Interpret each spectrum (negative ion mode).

{"SpectrumId": 1, "Charge": "1-", "Pepmass": 786.6008, "peakList": [[140.012, 4], [196.038, 3], [267.233, 100, "C17H31O2-"], [268.236, 5], [281.249, 5, "C18H33O2-"], [295.264, 15, "C19H35O2-"], [311.296, 5, "C20H39O2-"], [339.327, 33, "C22H43O2-"], [340.330, 2], [536.372, 4, "C27H55NO7P-"], [786.602, 16, "C44H85NO8P- precursor"]]}
Assignment: Lipid: PE 17:1_22:0 (C44H86NO8P, [M-H]-). Chain lengths come from the fragments; sn-positions and double-bond positions are open. Retention time: 18.0 min. Energy setting: 30.

{"SpectrumId": 2, "Charge": "1-", "Pepmass": 668.6191, "peakList": [[241.218, 7, "C15H29O2-"], [253.219, 9], [270.246, 5], [337.347, 10, "C23H45O-"], [364.360, 6], [382.371, 7], [383.353, 30, "C24H47O3-"], [408.385, 3, "C26H50NO2-"], [426.395, 22, "C26H52NO3-"], [438.395, 16, "C27H52NO3-"], [453.798, 2], [608.597, 28, "C39H78NO3- (loss of C2H4O2)"], [609.604, 3], [650.606, 2], [668.620, 100, "C41H82NO5- precursor"]]}
Assignment: The ion is C41H82NO5-. Likely class: Sphingolipids. Retention time: 18.0 min. Energy setting: 30.

{"SpectrumId": 3, "Charge": "1-", "Pepmass": 259.1184, "peakList": [[57.035, 20, "C3H5O-"], [59.014, 51, "C2H3O2-"], [73.029, 13, "C3H5O2-"], [78.088, 11], [87.009, 69, "C3H3O3-"], [111.082, 12, "C7H11O-"], [126.122, 11], [259.120, 100, "C12H19O6- precursor"]]}
Assignment: The ion is C12H19O6-. Retention time: 18.0 min. Energy setting: 30.

{"SpectrumId": 4, "Charge": "1-", "Pepmass": 756.5898, "peakList": [[132.862, 3], [140.012, 4, "C2H7NO4P-"], [149.819, 3], [155.891, 3], [157.207, 3], [258.999, 3], [281.249, 14, "C18H33O2-"], [295.264, 100, "C19H35O2-"], [295.306, 6], [296.269, 7], [303.235, 5], [309.280, 16, "C20H37O2-"], [460.319, 4], [478.329, 7, "C24H49NO6P-"], [510.776, 3], [605.754, 3], [619.952, 3], [756.593, 16, "C43H83NO7P- precursor"]]}
Assignment: C43H83NO7P-; most likely C43H84NO7P as [M-H]-. No structure assigned. Likely class: Glycerophospholipids. Retention time: 18.0 min. Energy setting: 30.

{"SpectrumId": 5, "Charge": "1-", "Pepmass": 666.6038, "peakList": [[100.934, 6], [216.804, 6], [249.224, 8], [253.219, 10], [317.656, 7], [364.358, 25, "C24H46NO-"], [378.378, 7], [576.574, 10, "C38H74NO2- (loss of C3H6O3)"], [584.948, 7], [606.582, 100, "C39H76NO3- (loss of C2H4O2)"], [607.588, 20]]}
Assignment: [M+CH3COO]- of Cer 39:1;O2, C39H77NO3. Retention time: 18.0 min. Energy setting: 30.

{"SpectrumId": 6, "Charge": "1-", "Pepmass": 345.1550, "peakList": [[57.035, 29, "C3H5O-"], [59.014, 100, "C2H3O2-"], [87.009, 32, "C3H3O3-"], [97.066, 29, "C6H9O-"], [113.061, 16, "C6H9O2-"], [345.155, 49, "C16H25O8- precursor"]]}
Assignment: The ion is C16H25O8-. Retention time: 18.0 min. Energy setting: 30.

{"SpectrumId": 7, "Charge": "1-", "Pepmass": 331.1760, "peakList": [[59.014, 100, "C2H3O2-"], [87.008, 19, "C3H3O3-"], [271.119, 21, "C13H19O6- (loss of C3H8O)"], [331.177, 14, "C16H27O7- precursor"]]}
Assignment: The ion is C16H27O7-. Retention time: 18.0 min. Energy setting: 30.

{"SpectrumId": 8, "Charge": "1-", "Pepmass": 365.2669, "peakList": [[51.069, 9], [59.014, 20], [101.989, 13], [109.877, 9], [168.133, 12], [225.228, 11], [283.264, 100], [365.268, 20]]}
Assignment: Unknown. Retention time: 18.0 min. Energy setting: 30.

{"SpectrumId": 9, "Charge": "1-", "Pepmass": 313.2383, "peakList": [[58.036, 24], [59.014, 100, "C2H3O2-"], [87.009, 45, "C3H3O3-"], [91.022, 57], [295.226, 27], [313.239, 37, "C18H33O4- precursor"]]}
Assignment: The ion is C18H33O4-. Retention time: 18.0 min. Energy setting: 30.

{"SpectrumId": 10, "Charge": "1-", "Pepmass": 343.2120, "peakList": [[59.014, 100, "C2H3O2-"], [73.029, 31, "C3H5O2-"], [87.009, 29, "C3H3O3-"], [89.915, 25], [251.945, 30], [319.688, 24]]}
Assignment: The ion is C18H31O6-. Retention time: 18.0 min. Energy setting: 30.

{"SpectrumId": 11, "Charge": "1-", "Pepmass": 297.2433, "peakList": [[56.971, 5], [59.014, 6, "C2H3O2-"], [87.009, 6, "C3H3O3-"], [121.030, 5], [297.244, 100, "C18H33O3- precursor"]]}
Assignment: The ion is C18H33O3-. Retention time: 18.0 min. Energy setting: 30.

{"SpectrumId": 12, "Charge": "1-", "Pepmass": 255.1963, "peakList": [[59.014, 7, "C2H3O2-"], [113.060, 8, "C6H9O2-"], [173.044, 7], [255.197, 100, "C15H27O3- precursor"]]}
Assignment: The ion is C15H27O3-. Retention time: 18.0 min. Energy setting: 30.

{"SpectrumId": 13, "Charge": "1-", "Pepmass": 343.1757, "peakList": [[59.014, 100, "C2H3O2-"], [136.148, 23], [207.768, 22], [284.140, 21], [292.688, 24]]}
Assignment: The ion is C17H27O7-. Retention time: 18.0 min. Energy setting: 30.

{"SpectrumId": 14, "Charge": "1-", "Pepmass": 311.2226, "peakList": [[72.962, 43], [223.207, 73, "C15H27O- (loss of C3H4O3)"], [267.197, 82, "C16H27O3- (loss of C2H4O)"], [311.222, 100, "C18H31O4- precursor"]]}
Assignment: The ion is C18H31O4-. Retention time: 18.0 min. Energy setting: 30.

{"SpectrumId": 15, "Charge": "1-", "Pepmass": 431.2282, "peakList": [[54.070, 26], [59.014, 100, "C2H3O2-"], [87.009, 36, "C3H3O3-"], [112.986, 29], [113.061, 26, "C6H9O2-"], [139.980, 24], [143.071, 54, "C7H11O3-"], [264.284, 30], [277.104, 24]]}
Assignment: The ion is C21H35O9-. Retention time: 18.0 min. Energy setting: 30.

{"SpectrumId": 16, "Charge": "1-", "Pepmass": 415.2334, "peakList": [[57.005, 21], [59.014, 100, "C2H3O2-"], [87.009, 40, "C3H3O3-"], [143.072, 42, "C7H11O3-"], [175.977, 24], [237.810, 26], [415.232, 26, "C21H35O8- precursor"]]}
Assignment: The ion is C21H35O8-. Retention time: 18.0 min. Energy setting: 30.

{"SpectrumId": 17, "Charge": "1-", "Pepmass": 317.1603, "peakList": [[57.034, 20, "C3H5O-"], [59.014, 100, "C2H3O2-"], [87.009, 28, "C3H3O3-"], [99.045, 53, "C5H7O2-"], [113.061, 23, "C6H9O2-"], [170.808, 12], [182.937, 14], [234.979, 20], [235.974, 22], [237.806, 12], [317.162, 36, "C15H25O7- precursor"]]}
Assignment: The ion is C15H25O7-. Retention time: 18.1 min. Energy setting: 30.

{"SpectrumId": 18, "Charge": "1-", "Pepmass": 373.1863, "peakList": [[51.936, 16], [53.990, 17], [57.034, 18, "C3H5O-"], [59.014, 100, "C2H3O2-"], [87.008, 19, "C3H3O3-"], [97.066, 26, "C6H9O-"], [143.072, 18, "C7H11O3-"], [297.914, 19]]}
Assignment: The ion is C18H29O8-. Retention time: 18.1 min. Energy setting: 30.

{"SpectrumId": 19, "Charge": "1-", "Pepmass": 259.1548, "peakList": [[55.958, 21], [59.014, 87, "C2H3O2-"], [87.009, 100, "C3H3O3-"], [99.045, 35, "C5H7O2-"], [113.060, 25, "C6H9O2-"], [143.072, 26, "C7H11O3-"], [207.869, 20], [259.155, 52, "C13H23O5- precursor"]]}
Assignment: The ion is C13H23O5-. Retention time: 18.1 min. Energy setting: 30.

{"SpectrumId": 20, "Charge": "1-", "Pepmass": 401.2175, "peakList": [[59.014, 100, "C2H3O2-"], [82.047, 18], [112.930, 19], [170.097, 18]]}
Assignment: The ion is C20H33O8-. Retention time: 18.1 min. Energy setting: 30.

{"SpectrumId": 21, "Charge": "1-", "Pepmass": 285.2068, "peakList": [[59.014, 100, "C2H3O2-"], [121.030, 100, "C7H5O2-"], [167.852, 25], [203.033, 35], [211.951, 23], [285.209, 80, "C16H29O4- precursor"]]}
Assignment: The ion is C16H29O4-. Retention time: 18.1 min. Energy setting: 30.

{"SpectrumId": 22, "Charge": "1-", "Pepmass": 710.6298, "peakList": [[254.249, 4], [337.348, 4, "C23H45O-"], [382.369, 2], [383.353, 4], [408.385, 7, "C26H50NO2-"], [424.379, 3], [602.588, 5, "C40H76NO2-"], [632.598, 3], [650.609, 100, "C41H80NO4- (loss of C2H4O2)"], [651.613, 14]]}
Assignment: The ion is C43H84NO6-. Retention time: 18.1 min. Energy setting: 30.

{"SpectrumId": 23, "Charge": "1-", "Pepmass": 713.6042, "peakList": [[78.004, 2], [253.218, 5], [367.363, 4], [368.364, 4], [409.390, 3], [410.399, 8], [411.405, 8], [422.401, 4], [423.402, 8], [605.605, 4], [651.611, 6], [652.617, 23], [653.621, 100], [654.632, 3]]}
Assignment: Not annotated. Retention time: 18.1 min. Energy setting: 30.

{"SpectrumId": 24, "Charge": "1-", "Pepmass": 650.6085, "peakList": [[223.207, 3, "C15H27O-"], [225.222, 2, "C15H29O-"], [236.239, 2, "C16H30N-"], [249.222, 2, "C17H29O-"], [254.249, 8, "C16H32NO-"], [266.249, 2, "C17H32NO-"], [284.259, 3, "C17H34NO2-"], [337.348, 11, "C23H45O-"], [365.343, 4, "C24H45O2-"], [382.369, 4, "C24H48NO2-"], [383.353, 7, "C24H47O3-"], [390.373, 2, "C26H48NO-"], [408.385, 14, "C26H50NO2-"], [409.388, 1], [424.379, 6, "C26H50NO3-"], [426.394, 2, "C26H52NO3-"], [602.588, 9, "C40H76NO2- (loss of CH4O2)"], [603.591, 1], [618.583, 3, "C40H76NO3- (loss of CH4O)"], [620.600, 1, "C40H78NO3- (loss of CH2O)"], [632.598, 5, "C41H78NO3- (loss of H2O)"], [650.609, 100, "C41H80NO4- precursor"]]}
Assignment: The ion is C41H80NO4-. Retention time: 18.1 min. Energy setting: 30.

{"SpectrumId": 25, "Charge": "1-", "Pepmass": 273.0978, "peakList": [[57.034, 33, "C3H5O-"], [59.014, 98, "C2H3O2-"], [87.008, 49, "C3H3O3-"], [183.803, 26], [199.087, 29], [213.077, 100, "C10H13O5- (loss of C2H4O2)"], [273.097, 66, "C12H17O7- precursor"]]}
Assignment: The ion is C12H17O7-. Retention time: 18.1 min. Energy setting: 30.

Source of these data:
Source: Caenorhabditis elegans
MS platform: Thermo Orbitrap ID-X Tribrid
Run details: genotype: osm-8(dr170) ptr-23(dr180) double mutant; method: negative mode lipidomics, C18; material: whole worms (day 1 adults); time: day 1 adult; medium: NGM plates with OP50, 51 mM NaCl; chromatography: Reversed phase; Thermo Accucore Vanquish C18+ UHPLC (100 x 2.1mm, 1.5um)
Data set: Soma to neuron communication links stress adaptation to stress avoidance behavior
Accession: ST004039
